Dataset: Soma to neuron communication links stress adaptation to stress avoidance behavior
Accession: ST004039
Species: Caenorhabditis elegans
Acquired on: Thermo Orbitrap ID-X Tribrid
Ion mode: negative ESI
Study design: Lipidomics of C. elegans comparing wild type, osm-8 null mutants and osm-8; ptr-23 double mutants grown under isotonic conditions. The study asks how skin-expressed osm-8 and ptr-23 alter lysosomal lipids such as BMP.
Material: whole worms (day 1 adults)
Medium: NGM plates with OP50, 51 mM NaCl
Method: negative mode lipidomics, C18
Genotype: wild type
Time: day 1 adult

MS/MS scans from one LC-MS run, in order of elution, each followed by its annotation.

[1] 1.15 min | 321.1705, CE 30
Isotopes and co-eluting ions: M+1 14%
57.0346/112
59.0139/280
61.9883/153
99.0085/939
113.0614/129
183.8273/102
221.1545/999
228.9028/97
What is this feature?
Ion formula C18H25O5-; adduct and structure open.

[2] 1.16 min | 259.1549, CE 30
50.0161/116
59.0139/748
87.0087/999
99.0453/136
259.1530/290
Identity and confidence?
Ion formula C13H23O5-; adduct and structure open.

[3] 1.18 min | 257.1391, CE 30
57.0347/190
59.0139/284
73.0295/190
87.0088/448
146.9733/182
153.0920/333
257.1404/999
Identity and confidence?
Ion formula C13H21O5-; adduct and structure open.

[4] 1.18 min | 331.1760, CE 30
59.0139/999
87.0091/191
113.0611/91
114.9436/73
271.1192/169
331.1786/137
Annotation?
Ion formula C16H27O7-; adduct and structure open.

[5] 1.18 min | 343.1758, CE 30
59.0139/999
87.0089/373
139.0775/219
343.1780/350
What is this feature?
Ion formula C17H27O7-; adduct and structure open.

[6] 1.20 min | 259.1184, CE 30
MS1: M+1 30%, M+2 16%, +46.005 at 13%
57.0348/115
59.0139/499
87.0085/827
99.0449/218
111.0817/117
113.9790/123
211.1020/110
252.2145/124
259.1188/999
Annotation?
Ion formula C12H19O6-; adduct and structure open.

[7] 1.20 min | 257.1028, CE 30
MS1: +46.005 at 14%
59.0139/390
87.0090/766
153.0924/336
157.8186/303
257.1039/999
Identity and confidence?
Ion formula C12H17O6-; adduct and structure open.

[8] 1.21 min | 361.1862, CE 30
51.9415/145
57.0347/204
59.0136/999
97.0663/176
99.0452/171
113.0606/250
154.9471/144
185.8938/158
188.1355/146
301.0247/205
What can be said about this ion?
Ion formula C17H29O8-; adduct and structure open.

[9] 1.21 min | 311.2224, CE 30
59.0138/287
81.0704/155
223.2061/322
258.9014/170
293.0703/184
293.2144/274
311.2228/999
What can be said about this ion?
Ion formula C18H31O4-; adduct and structure open.
Ranked candidates: 4-methylidene-3-tridecyloxetan-2-one, C=C1OC(=O)C1CCCCCCCCCCCCC as [M+HCOO]- (5%); Seimatopolide B, CCCCCCCCCC1CCC(O)C=CC(O)CC(=O)O1 as [M-H]- (4%); something else (91%)

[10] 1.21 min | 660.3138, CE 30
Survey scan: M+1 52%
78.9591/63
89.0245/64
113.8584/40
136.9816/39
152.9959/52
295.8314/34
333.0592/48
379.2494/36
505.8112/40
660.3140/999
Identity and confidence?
No annotation.

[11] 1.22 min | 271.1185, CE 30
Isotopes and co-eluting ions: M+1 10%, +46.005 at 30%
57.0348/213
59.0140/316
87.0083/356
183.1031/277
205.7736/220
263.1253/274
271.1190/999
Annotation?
Ion formula C13H19O6-; adduct and structure open.

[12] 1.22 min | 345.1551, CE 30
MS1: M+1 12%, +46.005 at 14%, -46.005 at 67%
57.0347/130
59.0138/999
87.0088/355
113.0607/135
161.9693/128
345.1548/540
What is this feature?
Ion formula C16H25O8-; adduct and structure open.

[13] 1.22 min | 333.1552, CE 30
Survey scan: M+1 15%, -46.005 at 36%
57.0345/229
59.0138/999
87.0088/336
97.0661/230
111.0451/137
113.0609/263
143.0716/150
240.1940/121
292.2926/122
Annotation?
Ion formula probably C15H25O8-.

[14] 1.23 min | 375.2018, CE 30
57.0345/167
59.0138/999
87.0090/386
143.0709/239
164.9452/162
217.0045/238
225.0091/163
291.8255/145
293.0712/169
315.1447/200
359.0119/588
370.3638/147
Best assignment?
Ion formula C18H31O8-; adduct and structure open. Another ion of the same compound would help confirm this.

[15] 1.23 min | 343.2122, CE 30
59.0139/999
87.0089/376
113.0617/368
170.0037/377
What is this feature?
Ion formula C18H31O6-; adduct and structure open.

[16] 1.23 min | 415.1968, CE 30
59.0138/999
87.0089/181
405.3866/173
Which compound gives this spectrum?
Ion formula C20H31O9-; adduct and structure open.

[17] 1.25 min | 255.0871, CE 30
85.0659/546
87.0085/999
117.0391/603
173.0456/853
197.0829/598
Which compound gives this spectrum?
Ion formula C12H15O6-; adduct and structure open.

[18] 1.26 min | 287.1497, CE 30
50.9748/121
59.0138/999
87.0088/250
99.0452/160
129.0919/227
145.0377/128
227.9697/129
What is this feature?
Ion formula C14H23O6-; adduct and structure open.

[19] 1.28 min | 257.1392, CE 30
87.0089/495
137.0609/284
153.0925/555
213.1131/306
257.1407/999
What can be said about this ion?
Ion formula C13H21O5-; adduct and structure open.

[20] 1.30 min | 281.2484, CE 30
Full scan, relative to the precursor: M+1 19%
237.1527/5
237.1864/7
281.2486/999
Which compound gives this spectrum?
Ion formula C18H33O2-; adduct and structure open.
